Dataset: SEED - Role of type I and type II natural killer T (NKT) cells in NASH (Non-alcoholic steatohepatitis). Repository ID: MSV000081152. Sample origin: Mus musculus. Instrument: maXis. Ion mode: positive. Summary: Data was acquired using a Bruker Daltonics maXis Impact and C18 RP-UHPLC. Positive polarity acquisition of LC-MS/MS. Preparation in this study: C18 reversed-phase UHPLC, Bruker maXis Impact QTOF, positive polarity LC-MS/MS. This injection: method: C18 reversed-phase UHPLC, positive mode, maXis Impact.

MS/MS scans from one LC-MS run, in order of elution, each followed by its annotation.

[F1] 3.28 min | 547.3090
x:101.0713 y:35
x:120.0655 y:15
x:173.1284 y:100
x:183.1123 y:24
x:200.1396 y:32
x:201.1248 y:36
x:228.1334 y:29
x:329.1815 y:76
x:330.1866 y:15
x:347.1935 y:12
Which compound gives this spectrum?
Likely formula C23H42N6O9 ([M+H]+, ion C23H43N6O9+). (p = 0.93).
Assigned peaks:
  101.0713: C4H9N2O+
  120.0655: C4H10NO3+
  173.1284: C8H17N2O2+
  183.1123: C9H15N2O2+
  200.1396: C9H18N3O2+
  228.1334: C8H16N6O2+•
  347.1935: C14H27N4O6+
Candidates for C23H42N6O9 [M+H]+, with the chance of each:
  CC(C)C(NC(=O)C(CCC(N)=O)NC(=O)C(NC(=O)C(N)C(C)O)C(C)C)C(=O)NC(C(=O)O)C(C)O (in silico) (0.18)
  something else (0.82)

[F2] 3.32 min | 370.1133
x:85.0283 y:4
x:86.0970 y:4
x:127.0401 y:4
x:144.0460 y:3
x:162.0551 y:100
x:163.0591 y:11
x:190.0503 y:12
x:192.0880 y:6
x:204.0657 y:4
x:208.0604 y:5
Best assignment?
Likely formula C16H19NO9 ([M+H]+, ion C16H20NO9+). (p = 0.93).
Assigned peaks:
  127.0401: C6H7O3+
  162.0551: C9H8NO2+
  190.0503: C10H8NO3+
  208.0604: C10H10NO4+

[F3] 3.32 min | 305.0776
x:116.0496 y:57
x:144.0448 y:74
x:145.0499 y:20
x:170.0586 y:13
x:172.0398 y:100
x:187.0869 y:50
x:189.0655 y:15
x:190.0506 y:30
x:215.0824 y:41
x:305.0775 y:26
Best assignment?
Likely formula C14H12N2O6 ([M+H]+, ion C14H13N2O6+). Class: Carboxylic acids and derivatives. (p = 0.98).
Assigned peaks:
  116.0496: C8H6N+
  144.0448: C9H6NO+
  172.0398: C10H6NO2+
  187.0869: C11H11N2O+
  189.0655: C10H9N2O2+
  190.0506: C10H8NO3+
  215.0824: C12H11N2O2+ (C2H2O4 lost)
Candidates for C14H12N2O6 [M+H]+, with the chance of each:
  2-(2-oxo-1,2-dihydroquinoline-4-carboxamido)succinic acid, O=C(O)CC(NC(=O)c1cc(O)nc2ccccc12)C(=O)O (0.30)
  something else (0.70)

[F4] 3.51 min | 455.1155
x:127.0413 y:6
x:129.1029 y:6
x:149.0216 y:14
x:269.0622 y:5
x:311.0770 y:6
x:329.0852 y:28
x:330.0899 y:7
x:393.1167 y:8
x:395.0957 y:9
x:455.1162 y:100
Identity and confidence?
C17H18ClF2N8O3+ fits the precursor and fragments; [M+H]+ of C17H17ClF2N8O3. Structure not assigned.
Assigned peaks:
  127.0413: C4H4FN4+
  129.1029: C6H13N2O+
  393.1167: C16H16ClF2N8+ (CH2O3 lost)
  395.0957: C15H14ClF2N8O+ (C2H4O2 lost)
  455.1162: precursor

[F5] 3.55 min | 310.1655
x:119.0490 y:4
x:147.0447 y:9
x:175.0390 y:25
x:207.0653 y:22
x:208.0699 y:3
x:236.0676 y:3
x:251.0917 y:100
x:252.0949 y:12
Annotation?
Putatively Sinapine (C16H24NO5, [M]+): COc1cc(C=CC(=O)OCC[N+](C)(C)C)cc(OC)c1O Stereochemistry is not determined.
Assigned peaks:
  119.0490: C8H7O+
  147.0447: C9H7O2+ coumaroyl acylium
  207.0653: C11H11O4+ from *C(=O)C=Cc1cc(OC)c(O)c(OC)c1
  251.0917: C13H15O5+ from *CCOC(=O)C=Cc1cc(OC)c(O)c(OC)c1

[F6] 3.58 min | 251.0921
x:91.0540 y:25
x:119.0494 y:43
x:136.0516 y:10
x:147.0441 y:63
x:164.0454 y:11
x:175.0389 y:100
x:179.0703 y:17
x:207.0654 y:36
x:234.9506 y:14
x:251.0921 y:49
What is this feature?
Composition C13H15O5+; not identified further. (p = 1.00).
Assigned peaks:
  91.0540: C7H7+
  119.0494: C8H7O+
  147.0441: C9H7O2+
  175.0389: C10H7O3+ (C3H8O2 lost)
  179.0703: C10H11O3+ (C3H4O2 lost)
  207.0654: C11H11O4+ (C2H4O lost)
  251.0921: precursor

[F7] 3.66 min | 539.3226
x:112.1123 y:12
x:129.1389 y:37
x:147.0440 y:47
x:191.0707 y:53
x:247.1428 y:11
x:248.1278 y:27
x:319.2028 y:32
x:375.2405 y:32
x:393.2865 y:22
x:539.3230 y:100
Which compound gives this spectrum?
Likely formula C30H42N4O5 ([M+H]+, ion C30H43N4O5+). (p = 0.98).
Assigned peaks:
  112.1123: C7H14N+
  129.1389: C7H17N2+
  147.0440: C9H7O2+
  191.0707: C11H11O3+
  248.1278: C14H18NO3+
  319.2028: C18H27N2O3+
  375.2405: C20H31N4O3+
  393.2865: C21H37N4O3+
  539.3230: precursor
Candidates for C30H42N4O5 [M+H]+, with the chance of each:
  COc1ccc(C=CC(=O)N2CCCCNCCCNC(c3ccc(O)cc3)CC(=O)NCCC2)cc1OC (in silico) (0.13)
  something else (0.87)

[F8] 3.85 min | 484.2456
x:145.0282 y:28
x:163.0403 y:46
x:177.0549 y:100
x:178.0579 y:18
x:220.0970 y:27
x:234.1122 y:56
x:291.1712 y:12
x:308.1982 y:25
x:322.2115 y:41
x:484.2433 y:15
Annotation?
Composition C26H34N3O6+; not identified further. (p = 1.00).
Assigned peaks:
  145.0282: C9H5O2+
  177.0549: C10H9O3+
  220.0970: C12H14NO3+
  234.1122: C13H16NO3+
  291.1712: C16H23N2O3+
  308.1982: C16H26N3O3+
  484.2433: precursor

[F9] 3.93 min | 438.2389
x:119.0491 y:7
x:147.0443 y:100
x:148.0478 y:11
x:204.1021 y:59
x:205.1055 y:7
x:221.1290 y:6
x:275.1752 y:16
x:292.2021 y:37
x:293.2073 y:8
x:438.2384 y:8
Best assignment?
C25H31N3O4, seen as [M+H]+. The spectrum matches Dicoumaroyl Spermidine, O=C(C=Cc1ccc(O)cc1)NCCCCNCCCNC(=O)C=Cc1ccc(O)cc1 (MSI level 2). Regioisomers cannot be ruled out by MS2.
Assigned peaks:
  119.0491: C8H7O+ from *C=Cc1ccc(O)cc1
  147.0443: C9H7O2+ coumaroyl acylium
  204.1021: C12H14NO2+ from *CCCNC(=O)C=Cc1ccc(O)cc1
  221.1290: C12H17N2O2+ from *NCCCNC(=O)C=Cc1ccc(O)cc1
  275.1752: C16H23N2O2+
  292.2021: C16H26N3O2+
  438.2384: precursor

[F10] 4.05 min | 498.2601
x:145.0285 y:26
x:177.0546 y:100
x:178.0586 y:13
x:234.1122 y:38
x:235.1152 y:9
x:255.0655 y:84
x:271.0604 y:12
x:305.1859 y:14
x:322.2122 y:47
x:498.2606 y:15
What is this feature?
Likely formula C27H35N3O6 ([M+H]+, ion C27H36N3O6+). (p = 0.97).
Assigned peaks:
  145.0285: C9H5O2+
  177.0546: C10H9O3+
  234.1122: C13H16NO3+
  255.0655: C15H11O4+
  271.0604: C15H11O5+
  305.1859: C17H25N2O3+
  322.2122: C17H28N3O3+
  498.2606: precursor
Candidates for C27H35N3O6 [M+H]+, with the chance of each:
  Di-feruloyl-spermidine, COc1cc(C=CC(=O)NCCCCNCCCNC(=O)C=Cc2ccc(O)c(OC)c2)ccc1O (0.18)
  COc1cc(C=CC(=O)NCCCN(CCCCN)C(=O)C=Cc2ccc(O)c(OC)c2)ccc1O (0.12)
  COc1cc(C=CC(=O)NCCCCN(CCCN)C(=O)C=Cc2ccc(O)c(OC)c2)ccc1O (0.05)
  something else (0.65)

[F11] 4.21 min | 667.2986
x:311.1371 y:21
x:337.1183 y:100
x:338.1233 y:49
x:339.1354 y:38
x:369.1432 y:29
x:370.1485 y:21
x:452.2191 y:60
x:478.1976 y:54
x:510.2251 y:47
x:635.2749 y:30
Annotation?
Likely formula C34H42N4O10 ([M+H]+, ion C34H43N4O10+). (p = 0.92).
Assigned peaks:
  311.1371: C15H21NO6+•
  337.1183: C19H17N2O4+
  339.1354: C19H19N2O4+
  369.1432: C17H23NO8+•
  370.1485: C15H22N4O7+•
  452.2191: C25H30N3O5+
  478.1976: C26H28N3O6+
  510.2251: C27H32N3O7+
Candidates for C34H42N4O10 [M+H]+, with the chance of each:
  COC(=O)C1C(=O)c2c([nH]c(CC3NC(=O)C(C)=C3CCO)c2C)C1c1[nH]c(CC2NC(=O)C(C(O)CO)=C2C)c(C)c1CCC(=O)O (in silico) (0.16)
  something else (0.84)

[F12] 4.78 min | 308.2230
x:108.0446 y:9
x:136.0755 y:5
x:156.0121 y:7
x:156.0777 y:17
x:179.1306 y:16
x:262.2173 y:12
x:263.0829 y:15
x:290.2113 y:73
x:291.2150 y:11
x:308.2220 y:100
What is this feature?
Likely formula C18H29NO3 ([M+H]+, ion C18H30NO3+). (p = 0.96).
Assigned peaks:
  108.0446: C6H6NO+
  136.0755: C8H10NO+
  179.1306: C11H17NO+•
  262.2173: C17H28NO+ (CH2O2 lost)
  290.2113: C18H28NO2+ (H2O lost)
  308.2220: precursor
Candidates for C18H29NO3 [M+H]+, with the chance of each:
  CCCCCc1nc(CCCCCCCC(=O)O)ccc1O (in silico) (0.07)
  1-hydroxy-12-(5-hydroxy-6-methylpyridin-2-yl)dodecan-6-one, Cc1nc(CCCCCCC(=O)CCCCCO)ccc1O (0.04)
  something else (0.89)

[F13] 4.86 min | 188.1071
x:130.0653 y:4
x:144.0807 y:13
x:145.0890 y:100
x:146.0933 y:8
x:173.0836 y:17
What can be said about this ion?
Likely formula C12H13NO ([M+H]+, ion C12H14NO+). (p = 0.96).
Assigned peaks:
  144.0807: C10H10N+ (C2H4O lost)
  145.0890: C10H11N+•
  173.0836: C11H11NO+•

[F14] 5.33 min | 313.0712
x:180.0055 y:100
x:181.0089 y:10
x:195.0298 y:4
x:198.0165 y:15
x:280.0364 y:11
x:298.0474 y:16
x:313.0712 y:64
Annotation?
Likely formula C17H12O6 ([M+H]+, ion C17H13O6+). (p = 1.00).
Assigned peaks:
  195.0298: C9H7O5+
  198.0165: C8H6O6+•
  298.0474: C16H10O6+•
  313.0712: precursor
Candidates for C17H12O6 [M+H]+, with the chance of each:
  Betavulgarin, COc1c2c(cc3occ(-c4ccccc4O)c(=O)c13)OCO2 (0.49)
  something else (0.51)

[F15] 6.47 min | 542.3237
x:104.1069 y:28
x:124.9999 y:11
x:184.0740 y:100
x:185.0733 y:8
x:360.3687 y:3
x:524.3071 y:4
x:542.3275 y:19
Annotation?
[M+H]+ of LPC 20:5, C28H48NO7P (rule-based lipid annotation). The chain is known only by its carbons and double bonds.
Assigned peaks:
  104.1069: C5H14NO+
  124.9999: C2H6O4P+
  184.0740: C5H15NO4P+
  542.3275: precursor

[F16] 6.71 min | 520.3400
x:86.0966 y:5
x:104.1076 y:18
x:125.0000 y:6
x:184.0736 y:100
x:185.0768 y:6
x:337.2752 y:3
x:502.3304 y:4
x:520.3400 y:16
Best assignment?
Level 3: LPC 18:2 | C26H50NO7P | [M+H]+. Double-bond position and branching are not determined.
Assigned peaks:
  86.0966: C5H12N+
  104.1076: C5H14NO+
  125.0000: C2H6O4P+
  184.0736: C5H15NO4P+
  520.3400: precursor

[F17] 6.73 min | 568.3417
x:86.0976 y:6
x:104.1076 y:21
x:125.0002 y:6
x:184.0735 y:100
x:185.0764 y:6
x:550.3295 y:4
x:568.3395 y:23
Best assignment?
LPC 22:6, C30H50NO7P, [M+H]+; lysophosphatidylcholine by its class-specific fragments.
Assigned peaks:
  104.1076: C5H14NO+
  125.0002: C2H6O4P+
  184.0735: C5H15NO4P+
  550.3295: C30H49NO6P+ (H2O lost)
  568.3395: precursor

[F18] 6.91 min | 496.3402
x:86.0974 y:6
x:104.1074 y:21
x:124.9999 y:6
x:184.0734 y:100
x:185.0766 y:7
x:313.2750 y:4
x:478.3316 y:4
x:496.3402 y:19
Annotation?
Lipid: LPC 16:0 (C24H50NO7P, [M+H]+).
Assigned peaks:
  86.0974: C5H12N+
  104.1074: C5H14NO+
  124.9999: C2H6O4P+
  184.0734: C5H15NO4P+
  496.3402: precursor

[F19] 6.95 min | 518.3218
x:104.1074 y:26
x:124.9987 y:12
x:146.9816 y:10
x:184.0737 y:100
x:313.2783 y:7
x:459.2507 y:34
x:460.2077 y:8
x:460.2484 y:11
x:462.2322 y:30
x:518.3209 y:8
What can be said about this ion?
Composition C24H50NNaO7P+; not identified further. (p = 1.00).
Assigned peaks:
  104.1074: C5H14NO+
  146.9816: C2H5NaO4P+
  518.3209: precursor

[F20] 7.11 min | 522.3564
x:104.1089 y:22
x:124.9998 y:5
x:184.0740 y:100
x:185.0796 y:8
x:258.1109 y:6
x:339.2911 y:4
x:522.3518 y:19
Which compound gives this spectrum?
Composition C26H53NO7P+; not identified further. (p = 1.00).
Assigned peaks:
  124.9998: C2H6O4P+
  184.0740: C5H15NO4P+
  258.1109: C8H21NO6P+
  522.3518: precursor

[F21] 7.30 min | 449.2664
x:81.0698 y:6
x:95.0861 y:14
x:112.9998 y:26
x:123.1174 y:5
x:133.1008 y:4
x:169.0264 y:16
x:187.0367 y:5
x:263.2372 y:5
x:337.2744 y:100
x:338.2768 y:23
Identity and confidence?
Likely formula C22H41O7P ([M+H]+, ion C22H42O7P+). (p = 0.96).
Assigned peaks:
  81.0698: C6H9+
  95.0861: C7H11+
  112.9998: CH6O4P+
  123.1174: C9H15+
  133.1008: C10H13+
  169.0264: C4H10O5P+
  187.0367: C4H12O6P+
  263.2372: C18H31O+
  337.2744: C21H37O3+
Candidates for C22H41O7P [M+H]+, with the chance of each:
  CCCCCC=CCC=CCCCCCCCC(=O)OCC(O)COP(=O)(O)OC (0.44)
  CCCCCC=CCC=CCCCCCCCC(=O)OC(CO)COP(=O)(O)OC (in silico) (0.05)
  something else (0.51)
